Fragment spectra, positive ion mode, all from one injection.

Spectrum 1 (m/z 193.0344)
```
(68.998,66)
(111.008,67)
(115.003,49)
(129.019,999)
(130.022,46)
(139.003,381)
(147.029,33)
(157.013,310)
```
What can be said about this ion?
Neutral formula C6H8O7 ([M+H]+); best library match Citric acid, SMILES O=C(O)CC(O)(CC(=O)O)C(=O)O. (Organic acids and derivatives > Carboxylic acids and derivatives). It comes off at 2.0 min. Collision energy 30.
Annotated peaks: 68.998 C3HO2+ (loss of C3H8O5); 111.008 C5H3O3+ (loss of CH6O4); 115.003 C4H3O4+ (loss of C2H6O3); 129.019 C5H5O4+ (loss of CH2O2 + H2O); 147.029 C5H7O5+ (loss of CH2O2); 157.013 C6H5O5+ (loss of 2 H2O)

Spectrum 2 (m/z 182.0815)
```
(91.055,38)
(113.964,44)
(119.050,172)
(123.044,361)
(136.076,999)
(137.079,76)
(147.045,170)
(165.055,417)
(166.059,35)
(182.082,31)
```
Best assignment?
Neutral formula C9H11NO3 ([M+H]+); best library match Tyrosine, SMILES OC(=O)C(N)Cc1ccc(O)cc1. No standard was run, so an isomer is possible. Class: Organic acids and derivatives / Carboxylic acids and derivatives. It comes off at 3.5 min. Collision energy 30.
Annotated peaks: 91.055 C7H7+ (loss of C2H5NO3); 119.050 C8H7O+ (loss of CH5NO2); 123.044 C7H7O2+ (loss of C2H5NO); 136.076 C8H10NO+ (loss of CH2O2); 147.045 C9H7O2+ (loss of H2O + NH3); 165.055 C9H9O3+ (loss of NH3); 182.082 C9H12NO3+ precursor

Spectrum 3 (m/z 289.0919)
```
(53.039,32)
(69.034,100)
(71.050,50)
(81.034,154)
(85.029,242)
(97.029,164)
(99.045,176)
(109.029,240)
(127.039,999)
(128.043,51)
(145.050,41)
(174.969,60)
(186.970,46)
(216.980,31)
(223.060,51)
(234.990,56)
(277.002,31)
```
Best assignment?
Formula C12H16O8, ion [M+H]+. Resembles 2-methyl-3-[(2S,3R,4S,5S,6R)-3,4,5-trihydroxy-6-(hydroxymethyl)oxan-2-yl]oxypyran-4-one (Cc1occc(=O)c1OC1OC(CO)C(O)C(O)C1O) but not peak for peak; possibly an isomer. Class: Organic oxygen compounds / Organooxygen compounds. It comes off at 0.9 min. Collision energy 30.
Annotated peaks: 53.039 C4H5+; 69.034 C4H5O+; 81.034 C5H5O+; 85.029 C4H5O2+; 97.029 C5H5O2+ (loss of C7H12O6); 109.029 C6H5O2+ (loss of C6H12O6); 127.039 C6H7O3+ (loss of C6H10O5)

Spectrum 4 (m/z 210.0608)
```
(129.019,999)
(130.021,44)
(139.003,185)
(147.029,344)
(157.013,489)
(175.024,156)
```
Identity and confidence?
[M+NH4]+ of Citric acid (C6H8O7); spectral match. OC(CC(=O)O)(CC(=O)O)C(=O)O. It comes off at 2.0 min. Collision energy 30.
Annotated peaks: 129.019 C5H5O4+ (loss of CH7NO3); 147.029 C5H7O5+ (loss of CH5NO2); 157.013 C6H5O5+ (loss of 2 H2O + NH3); 175.024 C6H7O6+ (loss of H2O + NH3)

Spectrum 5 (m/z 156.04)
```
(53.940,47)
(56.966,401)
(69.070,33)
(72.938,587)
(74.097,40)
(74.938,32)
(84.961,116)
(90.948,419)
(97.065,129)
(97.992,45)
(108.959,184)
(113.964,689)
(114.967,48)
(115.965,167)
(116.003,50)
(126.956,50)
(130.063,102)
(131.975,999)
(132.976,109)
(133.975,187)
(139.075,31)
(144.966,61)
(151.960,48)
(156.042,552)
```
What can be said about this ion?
Unknown. It comes off at 7.2 min. Collision energy 30.

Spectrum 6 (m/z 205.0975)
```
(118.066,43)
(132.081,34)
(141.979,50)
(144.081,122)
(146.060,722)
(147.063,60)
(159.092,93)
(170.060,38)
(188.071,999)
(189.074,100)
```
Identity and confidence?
[M+H]+ of Tryptophan (C11H12N2O2); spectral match. NC(Cc1c[nH]c2ccccc12)C(=O)O Alternative with the same formula: O=C(O)CNCc1c[nH]c2ccccc12. It comes off at 7.8 min. Collision energy 30.
Annotated peaks: 118.066 C8H8N+ (loss of C3H5NO2); 132.081 C9H10N+ (loss of C2H3NO2); 144.081 C10H10N+ (loss of CH3NO2); 146.060 C9H8NO+ (loss of C2H5NO); 159.092 C10H11N2+ (loss of CH2O2); 170.060 C11H8NO+ (loss of H2O + NH3); 188.071 C11H10NO2+ (loss of NH3)

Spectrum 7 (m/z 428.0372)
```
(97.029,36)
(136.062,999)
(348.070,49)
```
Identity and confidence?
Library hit: Adenosine 3',5'-diphosphate; C10H15N5O10P2; [M+H]+; C1(COP(=O)(O)O)OC(n2cnc3c(N)ncnc32)C(O)C1OP(=O)(O)O. The spectrum does not separate it from Adenosine 5'-diphosphate (Nc1ncnc2c1ncn2C1OC(COP(=O)(O)OP(=O)(O)O)C(O)C1O). It comes off at 1.2 min. Collision energy 30.
Annotated peaks: 97.029 C5H5O2+

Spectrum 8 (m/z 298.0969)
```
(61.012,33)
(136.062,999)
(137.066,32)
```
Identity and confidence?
C11H15N5O3S, seen as [M+H]+. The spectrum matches 5'-methylthioadenosine, CSCC1OC(n2cnc3c(N)ncnc32)C(O)C1O (MSI level 2). Belongs to Nucleosides, nucleotides, and analogues > 5-deoxyribonucleosides. It comes off at 7.5 min. Collision energy 30.
Annotated peaks: 61.012 C2H5S+; 136.062 C5H6N5+ protonated adenine

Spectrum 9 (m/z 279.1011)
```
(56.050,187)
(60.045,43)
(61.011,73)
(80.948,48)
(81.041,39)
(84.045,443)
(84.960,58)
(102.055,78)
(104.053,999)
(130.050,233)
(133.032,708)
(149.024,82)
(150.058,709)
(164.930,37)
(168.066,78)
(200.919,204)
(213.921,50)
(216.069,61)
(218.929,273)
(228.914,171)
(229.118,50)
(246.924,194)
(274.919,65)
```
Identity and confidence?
Formula C10H18N2O5S, ion [M+H]+. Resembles gamma-Glutamylmethionine (CSCCC(N=C(O)CCC(N)C(=O)O)C(=O)O) but not peak for peak; possibly an isomer. It comes off at 6.3 min. Collision energy 30.
Annotated peaks: 56.050 C3H6N+; 61.011 C2H5S+; 84.045 C4H6NO+ (loss of C6H13NO4S); 102.055 C4H8NO2+ (loss of C6H11NO3S); 104.053 C4H10NS+ (loss of C6H9NO5); 130.050 C5H8NO3+ (loss of C5H11NO2S); 133.032 C5H9O2S+ (loss of C5H10N2O3); 150.058 C5H12NO2S+ (loss of C5H7NO3); 168.066 C8H10NO3+ (loss of C2H9NO2S); 216.069 C9H14NO3S+ (loss of CH5NO2)

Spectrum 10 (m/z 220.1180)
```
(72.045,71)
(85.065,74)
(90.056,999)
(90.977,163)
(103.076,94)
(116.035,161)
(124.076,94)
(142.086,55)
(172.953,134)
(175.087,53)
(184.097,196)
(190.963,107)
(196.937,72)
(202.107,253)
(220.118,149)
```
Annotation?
Tentative: pantothenic acid (C9H17NO5, [M+H]+), CC(C)(CO)C(O)C(=O)NCCC(=O)O, or a close isomer. (Organic oxygen compounds > Organooxygen compounds). It comes off at 6.8 min. Collision energy 30.
Annotated peaks: 72.045 C3H6NO+ (loss of C6H12O4); 85.065 C5H9O+ (loss of C4H9NO4); 90.056 C3H8NO2+ (loss of C6H10O3); 103.076 C5H11O2+ (loss of C4H7NO3); 116.035 C4H6NO3+ (loss of C5H12O2); 124.076 C7H10NO+ (loss of C2H8O4); 142.086 C7H12NO2+ (loss of C2H6O3); 184.097 C9H14NO3+ (loss of 2 H2O); 220.118 C9H18NO5+ precursor

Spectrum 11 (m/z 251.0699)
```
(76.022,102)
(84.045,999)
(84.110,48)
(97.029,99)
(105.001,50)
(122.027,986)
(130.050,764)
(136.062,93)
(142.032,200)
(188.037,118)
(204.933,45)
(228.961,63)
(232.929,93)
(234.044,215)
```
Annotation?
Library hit: gamma-Glutamylcysteine; C8H14N2O5S; [M+H]+; NC(CCC(=O)NC(CS)C(=O)O)C(=O)O. It comes off at 1.7 min. Collision energy 30.
Annotated peaks: 76.022 C2H6NS+ (loss of C6H9NO5); 84.045 C4H6NO+ (loss of C4H9NO4S); 105.001 C3H5O2S+ (loss of C5H10N2O3); 122.027 C3H8NO2S+ (loss of C5H7NO3); 130.050 C5H8NO3+ from *C(=O)CCC(N)C(=O)O; 142.032 C6H8NOS+ (loss of C2H7NO4); 234.044 C8H12NO5S+ (loss of NH3)

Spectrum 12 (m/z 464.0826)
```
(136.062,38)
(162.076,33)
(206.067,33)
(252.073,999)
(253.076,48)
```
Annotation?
C14H18N5O11P, seen as [M+H]+. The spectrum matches 2-[[9-[(2S,3S,4R,5R)-3,4-dihydroxy-5-(phosphonooxymethyl)oxolan-2-yl]purin-6-yl]amino]butanedioic acid, C1(O)C(COP(=O)(O)O)OC(n2cnc3c(NC(CC(=O)O)C(=O)O)ncnc32)C1O (MSI level 2). It comes off at 6.6 min. Collision energy 30.
Annotated peaks: 162.076 C6H12NO4+

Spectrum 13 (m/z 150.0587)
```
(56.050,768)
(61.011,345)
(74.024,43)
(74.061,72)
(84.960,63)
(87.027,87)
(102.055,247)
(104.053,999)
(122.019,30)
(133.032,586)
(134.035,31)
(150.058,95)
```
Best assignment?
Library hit: Methionine; C5H11NO2S; [M+H]+; CSCCC(N)C(=O)O. Belongs to Organic acids and derivatives / Carboxylic acids and derivatives. It comes off at 1.5 min. Collision energy 30.
Annotated peaks: 56.050 C3H6N+ (loss of C2H6O2S); 61.011 C2H5S+ (loss of C3H7NO2); 74.024 C2H4NO2+ (loss of C3H8S); 74.061 C3H8NO+ (loss of C2H4OS); 87.027 C4H7S+ (loss of CH5NO2); 102.055 C4H8NO2+ (loss of CH4S); 104.053 C4H10NS+ (loss of CH2O2); 133.032 C5H9O2S+ (loss of NH3); 150.058 C5H12NO2S+ precursor

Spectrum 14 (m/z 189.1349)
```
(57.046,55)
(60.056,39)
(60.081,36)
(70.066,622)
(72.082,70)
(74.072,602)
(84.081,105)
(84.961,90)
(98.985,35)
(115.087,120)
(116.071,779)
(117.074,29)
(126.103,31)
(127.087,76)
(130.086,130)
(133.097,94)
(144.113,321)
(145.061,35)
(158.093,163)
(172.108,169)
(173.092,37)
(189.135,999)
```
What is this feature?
Neutral formula C7H16N4O2 ([M+H]+); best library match Targinine, SMILES CNC(=N)NCCCC(N)C(=O)O. Belongs to Organic acids and derivatives > Carboxylic acids and derivatives. It comes off at 0.9 min. Collision energy 30.
Annotated peaks: 57.046 C2H5N2+ (loss of C5H12N2O2); 70.066 C4H8N+ (loss of C3H9N3O2); 72.082 C4H10N+ (loss of C3H7N3O2); 115.087 C5H11N2O+ (loss of C2H6N2O); 116.071 C5H10NO2+ from *CCCC(N)C(=O)O; 126.103 C6H12N3+ (loss of CH5NO2); 133.097 C5H13N2O2+ from *NCCCC(N)C(=O)O; 144.113 C6H14N3O+ (loss of CH3NO); 158.093 C6H12N3O2+ (loss of CH5N); 172.108 C7H14N3O2+ (loss of NH3); 189.135 C7H17N4O2+ precursor

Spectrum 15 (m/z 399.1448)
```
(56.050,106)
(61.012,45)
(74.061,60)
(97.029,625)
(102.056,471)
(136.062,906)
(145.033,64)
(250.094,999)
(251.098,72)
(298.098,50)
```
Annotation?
[M+H]+, C15H22N6O5S, c1(N)ncnc2c1ncn2C1OC(C[S+](C)CCC(N)C(=O)[O-])C(O)C1O, S-adenosyl-L-methionine [level 2]. Belongs to 5-deoxyribonucleosides. It comes off at 1.0 min. Collision energy 30.
Annotated peaks: 56.050 C3H6N+; 61.012 C2H5S+; 74.061 C3H8NO+; 97.029 C5H5O2+; 102.056 C4H8NO2+; 145.033 C6H9O2S+; 250.094 C10H12N5O3+ from *CC1OC(n2cnc3c(N)ncnc32)C(O)C1O; 298.098 C11H16N5O3S+ (loss of C4H7NO2)

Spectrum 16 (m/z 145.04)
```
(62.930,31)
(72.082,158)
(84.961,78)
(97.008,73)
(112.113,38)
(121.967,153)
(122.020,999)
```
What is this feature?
Unassigned. It comes off at 7.9 min. Collision energy 30.

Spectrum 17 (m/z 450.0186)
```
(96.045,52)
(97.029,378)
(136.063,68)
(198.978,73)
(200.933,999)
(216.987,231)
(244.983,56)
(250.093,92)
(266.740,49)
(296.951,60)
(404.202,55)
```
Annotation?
Level 2: Adenosine 5'-diphosphate | C10H15N5O10P2 | [M+Na]+ | Nc1ncnc2c1ncn2C1OC(COP(=O)(O)OP(=O)(O)O)C(O)C1O Isomers are not excluded. (Nucleosides, nucleotides, and analogues > Purine nucleotides). It comes off at 1.4 min. Collision energy 30.
Annotated peaks: 97.029 C5H5O2+; 136.063 C5H6N5+ protonated adenine; 198.978 C5H5NaO5P+; 250.093 C8H13N5NaO3+ (loss of C2H2O7P2)

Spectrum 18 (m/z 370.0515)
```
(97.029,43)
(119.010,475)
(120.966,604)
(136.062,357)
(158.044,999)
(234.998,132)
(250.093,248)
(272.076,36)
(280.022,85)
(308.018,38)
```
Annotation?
adenosine 5'-monophosphate, C10H14N5O7P, [M+Na]+, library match (level 2). SMILES Nc1ncnc2c1ncn2C1OC(COP(=O)(O)O)C(O)C1O. It comes off at 1.7 min. Collision energy 30.
Annotated peaks: 97.029 C5H5O2+; 119.010 C5H4NaO2+; 250.093 C8H13N5NaO3+ (loss of C2HO4P)

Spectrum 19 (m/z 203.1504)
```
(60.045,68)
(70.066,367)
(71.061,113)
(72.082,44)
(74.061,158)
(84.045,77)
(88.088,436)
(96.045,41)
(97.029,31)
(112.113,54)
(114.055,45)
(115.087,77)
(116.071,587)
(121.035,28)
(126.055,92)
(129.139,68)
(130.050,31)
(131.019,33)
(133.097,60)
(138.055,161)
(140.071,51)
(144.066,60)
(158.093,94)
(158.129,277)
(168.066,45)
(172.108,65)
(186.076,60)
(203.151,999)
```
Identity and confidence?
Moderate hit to N,N-dimethylarginine, CN(C)C(N)=NCCCC(N)C(=O)O; C8H18N4O2 as [M+H]+. The formula is firmer than the structure. It comes off at 1.1 min. Collision energy 30.
Annotated peaks: 70.066 C4H8N+ (loss of C4H11N3O2); 71.061 C3H7N2+ (loss of C5H12N2O2); 72.082 C4H10N+ (loss of C4H9N3O2); 88.088 C3H10N3+ (loss of C5H9NO2); 115.087 C5H11N2O+ (loss of C3H8N2O); 116.071 C5H10NO2+ (loss of C3H9N3); 133.097 C5H13N2O2+ (loss of C3H6N2); 158.093 C6H12N3O2+ (loss of C2H7N); 158.129 C7H16N3O+ (loss of CH3NO); 203.151 C8H19N4O2+ precursor

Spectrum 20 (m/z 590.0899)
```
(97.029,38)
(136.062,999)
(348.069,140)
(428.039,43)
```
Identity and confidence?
[M+H]+ of Adp-glucose (C16H25N5O15P2); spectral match. Nc1ncnc2c1ncn2C1OC(COP(=O)(O)OP(=O)(O)OC2OC(CO)C(O)C(O)C2O)C(O)C1O Stereochemistry is not determined. It comes off at 1.2 min. Collision energy 30.
Annotated peaks: 97.029 C5H5O2+; 428.039 C10H16N5O10P2+ (loss of C6H10O5)

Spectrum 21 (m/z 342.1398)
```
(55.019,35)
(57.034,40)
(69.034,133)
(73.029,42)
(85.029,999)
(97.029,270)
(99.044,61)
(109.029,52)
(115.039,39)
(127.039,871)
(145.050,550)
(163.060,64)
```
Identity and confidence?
Difructose anhydride III, C12H20O10, [M+NH4]+, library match (level 2). SMILES OCC1OC2(COC3(CO)OC(CO)C(O)C3O2)C(O)C1O Stereochemistry is not determined. It comes off at 0.9 min. Collision energy 30.
Annotated peaks: 55.019 C3H3O+; 57.034 C3H5O+; 69.034 C4H5O+; 85.029 C4H5O2+; 97.029 C5H5O2+; 99.044 C5H7O2+; 127.039 C6H7O3+; 145.050 C6H9O4+ (loss of C6H15NO6); 163.060 C6H11O5+ (loss of C6H13NO5)

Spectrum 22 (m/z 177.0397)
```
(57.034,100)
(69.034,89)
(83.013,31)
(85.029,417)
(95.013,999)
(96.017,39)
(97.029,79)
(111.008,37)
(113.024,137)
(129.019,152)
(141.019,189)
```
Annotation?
Ascorbic acid, C6H8O6, [M+H]+, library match (level 2). SMILES O=C1OC(C(O)CO)C(O)=C1O The spectrum does not separate it from OCC(O)c1oc(O)c(O)c1O. Class: Organoheterocyclic compounds / Dihydrofurans. It comes off at 1.2 min. Collision energy 30.
Annotated peaks: 57.034 C3H5O+ (loss of C3H4O5); 69.034 C4H5O+ (loss of C2H4O5); 83.013 C4H3O2+ (loss of C2H6O4); 85.029 C4H5O2+ (loss of C2H4O4); 95.013 C5H3O2+ (loss of CH6O4); 97.029 C5H5O2+ (loss of CH4O4); 111.008 C5H3O3+ (loss of CH6O3); 113.024 C5H5O3+ (loss of CH2O2 + H2O); 129.019 C5H5O4+ (loss of CH4O2); 141.019 C6H5O4+ (loss of 2 H2O)

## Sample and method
Organism: Zea mays
MS platform: Thermo Q Exactive Orbitrap
Material: Maize kernel
Method: positive mode
Treatment: control temperature (normal day / normal night)
Time: 16 days after pollination
Run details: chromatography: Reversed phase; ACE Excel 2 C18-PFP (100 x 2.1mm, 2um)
Dataset: 2014 Biotron Experiment Metabolites
